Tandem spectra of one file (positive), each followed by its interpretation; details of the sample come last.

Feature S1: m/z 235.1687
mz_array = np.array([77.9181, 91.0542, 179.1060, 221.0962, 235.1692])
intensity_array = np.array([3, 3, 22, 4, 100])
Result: C15H23O2+; most likely C15H22O2 as [M+H]+. No structure assigned. (p = 0.91). Eluted at 0.3 min.
Fragment ions: 91.0542 C7H7+ | 179.1060 C11H15O2+ (C4H8 lost) | 235.1692 C15H23O2+ precursor

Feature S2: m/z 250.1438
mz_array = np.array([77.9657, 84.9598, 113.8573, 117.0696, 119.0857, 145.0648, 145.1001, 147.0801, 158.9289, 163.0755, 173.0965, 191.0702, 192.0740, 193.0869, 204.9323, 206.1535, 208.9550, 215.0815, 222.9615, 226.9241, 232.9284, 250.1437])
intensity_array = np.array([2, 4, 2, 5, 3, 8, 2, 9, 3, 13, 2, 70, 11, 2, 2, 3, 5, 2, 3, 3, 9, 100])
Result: Ion formula C14H20NO3+; adduct and structure open. (p = 1.00). Eluted at 0.6 min.
Fragment ions: 117.0696 C9H9+ | 145.0648 C10H9O+ | 147.0801 C10H11O+ | 163.0755 C10H11O2+ (C4H9NO lost) | 191.0702 C11H11O3+ (C3H9N lost) | 206.1535 C13H20NO+ (CO2 lost) | 250.1437 C14H20NO3+ precursor

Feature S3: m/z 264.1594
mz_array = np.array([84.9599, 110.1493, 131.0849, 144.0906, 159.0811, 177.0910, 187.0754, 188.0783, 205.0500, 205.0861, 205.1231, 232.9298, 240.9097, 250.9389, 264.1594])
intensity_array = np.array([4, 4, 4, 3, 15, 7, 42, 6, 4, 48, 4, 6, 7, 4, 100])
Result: Ion formula C15H22NO3+; adduct and structure open. (p = 0.97). Eluted at 0.7 min.
Fragment ions: 131.0849 C10H11+ | 159.0811 C11H11O+ | 177.0910 C11H13O2+ (C4H9NO lost) | 187.0754 C12H11O2+ (C3H11NO lost) | 205.0861 C12H13O3+ (C3H9N lost) | 205.1231 C13H17O2+ (C2H5NO lost) | 264.1594 C15H22NO3+ precursor

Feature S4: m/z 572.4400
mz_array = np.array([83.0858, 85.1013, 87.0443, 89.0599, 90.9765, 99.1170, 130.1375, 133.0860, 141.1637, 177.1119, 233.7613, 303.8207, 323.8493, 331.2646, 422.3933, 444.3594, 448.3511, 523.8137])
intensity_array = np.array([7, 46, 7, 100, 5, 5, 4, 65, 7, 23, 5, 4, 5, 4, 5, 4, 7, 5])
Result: C28H62NO10+; most likely C28H58O10 as [M+NH4]+. No structure assigned. Class: Organooxygen compounds. (p = 0.94). Eluted at 10.1 min.
Candidates for C28H58O10 [M+NH4]+, with the chance of each: CCCCCCCCCCOCCOCCOCCOCCOCCOCCOCCOCCOCCO: 53% | CC(C)CCCCCCCOCCOCCOCCOCCOCCOCCOCCOCCOCCO: 4% | not listed: 43%
Fragment ions: 83.0858 C6H11+ | 85.1013 C6H13+ | 87.0443 C4H7O2+ | 89.0599 C4H9O2+ | 99.1170 C7H15+ | 133.0860 C6H13O3+ | 141.1637 C10H21+ | 177.1119 C8H17O4+

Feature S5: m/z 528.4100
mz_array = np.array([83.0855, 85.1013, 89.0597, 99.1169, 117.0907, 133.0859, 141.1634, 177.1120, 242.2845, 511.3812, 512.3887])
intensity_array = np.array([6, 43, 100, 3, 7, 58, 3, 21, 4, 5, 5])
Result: C26H58NO9+; most likely C26H54O9 as [M+NH4]+. No structure assigned. Class: Organooxygen compounds. (p = 0.96). Eluted at 10.1 min.
Candidates for C26H54O9 [M+NH4]+, with the chance of each: CCCCCCCCCCOCCOCCOCCOCCOCCOCCOCCOCCO: 47% | CC(C)CCCCCCCOCCOCCOCCOCCOCCOCCOCCOCCO: 8% | CCCCCC(CCC)COCCOCCOCCOCCOCCOCCOCCOCCO: 4% | not listed: 41%
Fragment ions: 83.0855 C6H11+ | 85.1013 C6H13+ | 89.0597 C4H9O2+ | 117.0907 C6H13O2+ | 133.0859 C6H13O3+ | 177.1120 C8H17O4+ | 242.2845 C16H36N+ | 511.3812 C26H55O9+ (NH3 lost)

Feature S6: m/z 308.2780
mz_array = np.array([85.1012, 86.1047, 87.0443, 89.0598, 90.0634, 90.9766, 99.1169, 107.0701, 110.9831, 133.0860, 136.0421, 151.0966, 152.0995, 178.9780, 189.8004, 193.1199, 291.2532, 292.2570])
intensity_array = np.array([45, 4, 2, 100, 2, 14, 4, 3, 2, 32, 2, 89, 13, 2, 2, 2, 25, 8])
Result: C16H38NO4+; most likely C16H34O4 as [M+NH4]+. No structure assigned. Class: Organooxygen compounds. (p = 0.96). Eluted at 10.2 min.
Candidates for C16H34O4 [M+NH4]+, with the chance of each: 2-[2-(2-decoxyethoxy)ethoxy]ethanol, CCCCCCCCCCOCCOCCOCCO: 49% | 2-[2-[2-(8-methylnonoxy)ethoxy]ethoxy]ethanol, CC(C)CCCCCCCOCCOCCOCCO: 14% | 2-[2-[2-(3-methylnonoxy)ethoxy]ethoxy]ethanol, CCCCCCC(C)CCOCCOCCOCCO: 6% | 2-[2-[2-(7-methylnonoxy)ethoxy]ethoxy]ethanol, CCC(C)CCCCCCOCCOCCOCCO: 4% | not listed: 27%
Fragment ions: 85.1012 C6H13+ | 151.0966 C6H15O4+ | 291.2532 C16H35O4+ (NH3 lost)

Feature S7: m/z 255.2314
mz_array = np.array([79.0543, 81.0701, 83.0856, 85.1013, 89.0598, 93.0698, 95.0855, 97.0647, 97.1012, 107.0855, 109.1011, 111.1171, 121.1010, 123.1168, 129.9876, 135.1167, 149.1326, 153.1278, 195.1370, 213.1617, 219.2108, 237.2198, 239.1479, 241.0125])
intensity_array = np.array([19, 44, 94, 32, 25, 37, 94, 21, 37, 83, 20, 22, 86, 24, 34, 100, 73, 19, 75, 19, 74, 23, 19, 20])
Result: Ion formula C16H31O2+; adduct and structure open. Class: Fatty Acyls. (p = 1.00). Eluted at 10.2 min.
Fragment ions: 79.0543 C6H7+ | 81.0701 C6H9+ | 83.0856 C6H11+ | 85.1013 C6H13+ | 93.0698 C7H9+ | 95.0855 C7H11+ | 97.0647 C6H9O+ | 97.1012 C7H13+ | 107.0855 C8H11+ | 109.1011 C8H13+ | 111.1171 C8H15+ | 121.1010 C9H13+ | 123.1168 C9H15+ | 135.1167 C10H15+ | 153.1278 C10H17O+ | 219.2108 C16H27+ (2 H2O lost)

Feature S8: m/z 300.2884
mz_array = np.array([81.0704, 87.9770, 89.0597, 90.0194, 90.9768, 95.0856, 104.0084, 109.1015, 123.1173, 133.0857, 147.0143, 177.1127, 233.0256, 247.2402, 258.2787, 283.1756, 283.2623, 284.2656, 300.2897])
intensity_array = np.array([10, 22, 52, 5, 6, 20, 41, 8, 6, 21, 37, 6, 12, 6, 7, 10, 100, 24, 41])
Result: Ion formula C18H38NO2+; adduct and structure open. (p = 0.93). Eluted at 11.0 min.
Fragment ions: 81.0704 C6H9+ | 95.0856 C7H11+ | 109.1015 C8H13+ | 123.1173 C9H15+ | 258.2787 C16H36NO+ (C2H2O lost) | 283.2623 C18H35O2+ (NH3 lost) | 300.2897 C18H38NO2+ precursor

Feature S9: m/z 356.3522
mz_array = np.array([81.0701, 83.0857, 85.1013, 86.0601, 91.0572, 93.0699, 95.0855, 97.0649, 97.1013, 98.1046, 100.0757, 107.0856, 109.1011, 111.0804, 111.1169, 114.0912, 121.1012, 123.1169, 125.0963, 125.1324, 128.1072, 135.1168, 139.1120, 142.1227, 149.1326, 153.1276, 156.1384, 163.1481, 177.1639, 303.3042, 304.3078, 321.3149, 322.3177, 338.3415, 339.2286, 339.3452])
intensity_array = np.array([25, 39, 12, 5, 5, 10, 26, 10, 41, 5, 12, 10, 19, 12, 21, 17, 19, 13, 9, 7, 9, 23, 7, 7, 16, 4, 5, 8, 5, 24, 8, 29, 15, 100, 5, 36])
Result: C22H46NO2+; most likely C22H45NO2 as [M+H]+. No structure assigned. Class: Fatty Acyls. (p = 0.89). Eluted at 11.2 min.
Fragment ions: 81.0701 C6H9+ | 83.0857 C6H11+ | 85.1013 C6H13+ | 86.0601 C4H8NO+ | 93.0699 C7H9+ | 95.0855 C7H11+ | 97.0649 C6H9O+ | 97.1013 C7H13+ | 100.0757 C5H10NO+ | 107.0856 C8H11+ | 109.1011 C8H13+ | 111.0804 C7H11O+ | 111.1169 C8H15+ | 114.0912 C6H12NO+ | 121.1012 C9H13+ | 123.1169 C9H15+ | 125.0963 C8H13O+ | 125.1324 C9H17+ | 128.1072 C7H14NO+ | 135.1168 C10H15+ | 139.1120 C9H15O+ | 142.1227 C8H16NO+ | 149.1326 C11H17+ | 153.1276 C10H17O+ | 156.1384 C9H18NO+ | 163.1481 C12H19+ | 177.1639 C13H21+ | 303.3042 C22H39+ (2 H2O + NH3 lost) | 321.3149 C22H41O+ (H2O + NH3 lost) | 338.3415 C22H44NO+ (H2O lost)

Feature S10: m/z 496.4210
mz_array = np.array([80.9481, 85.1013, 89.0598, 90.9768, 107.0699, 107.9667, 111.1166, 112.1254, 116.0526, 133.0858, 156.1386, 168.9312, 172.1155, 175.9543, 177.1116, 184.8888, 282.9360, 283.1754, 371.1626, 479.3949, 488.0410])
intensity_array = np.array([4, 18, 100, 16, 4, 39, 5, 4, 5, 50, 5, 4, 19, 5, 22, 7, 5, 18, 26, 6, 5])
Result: C26H58NO7+; most likely C26H54O7 as [M+NH4]+. No structure assigned. Class: Organooxygen compounds. (p = 0.95). Eluted at 11.3 min.
Candidates for C26H54O7 [M+NH4]+, with the chance of each: 3,6,9,12,15,18-Hexaoxadotriacontan-1-ol, CCCCCCCCCCCCCCOCCOCCOCCOCCOCCOCCO: 49% | not listed: 51%
Fragment ions: 85.1013 C6H13+ | 107.0699 C4H11O3+ | 111.1166 C8H15+ | 156.1386 C9H18NO+ | 283.1754 C12H27O7+ | 479.3949 C26H55O7+ (NH3 lost)

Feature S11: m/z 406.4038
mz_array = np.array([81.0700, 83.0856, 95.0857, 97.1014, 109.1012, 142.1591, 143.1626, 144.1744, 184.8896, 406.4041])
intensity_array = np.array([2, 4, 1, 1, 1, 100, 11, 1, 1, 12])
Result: Ion formula C27H52NO+; adduct and structure open. Class: Fatty Acyls. (p = 1.00). Eluted at 11.4 min.
Fragment ions: 83.0856 C6H11+ | 142.1591 C9H20N+ | 406.4041 C27H52NO+ precursor

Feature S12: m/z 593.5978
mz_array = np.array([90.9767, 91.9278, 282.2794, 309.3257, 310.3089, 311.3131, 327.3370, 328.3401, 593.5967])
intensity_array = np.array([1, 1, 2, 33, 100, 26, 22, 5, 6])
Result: C38H77N2O2+; most likely C38H76N2O2 as [M+H]+. No structure assigned. Class: Fatty Acyls. (p = 0.99). Eluted at 13.0 min.
Candidates for C38H76N2O2 [M+H]+, with the chance of each: CCCCCCCCCCCCCCCCCC(=O)NCCNC(=O)CCCCCCCCCCCCCCCCC: 53% | not listed: 47%
Fragment ions: 309.3257 C20H41N2+ | 310.3089 C20H40NO+ | 327.3370 C20H43N2O+ | 593.5967 C38H77N2O2+ precursor

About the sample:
MS platform: Q Exactive
Run type: blank
Method: positive mode
Study: Marine DOM Hawaii K-Bay Survey
Repository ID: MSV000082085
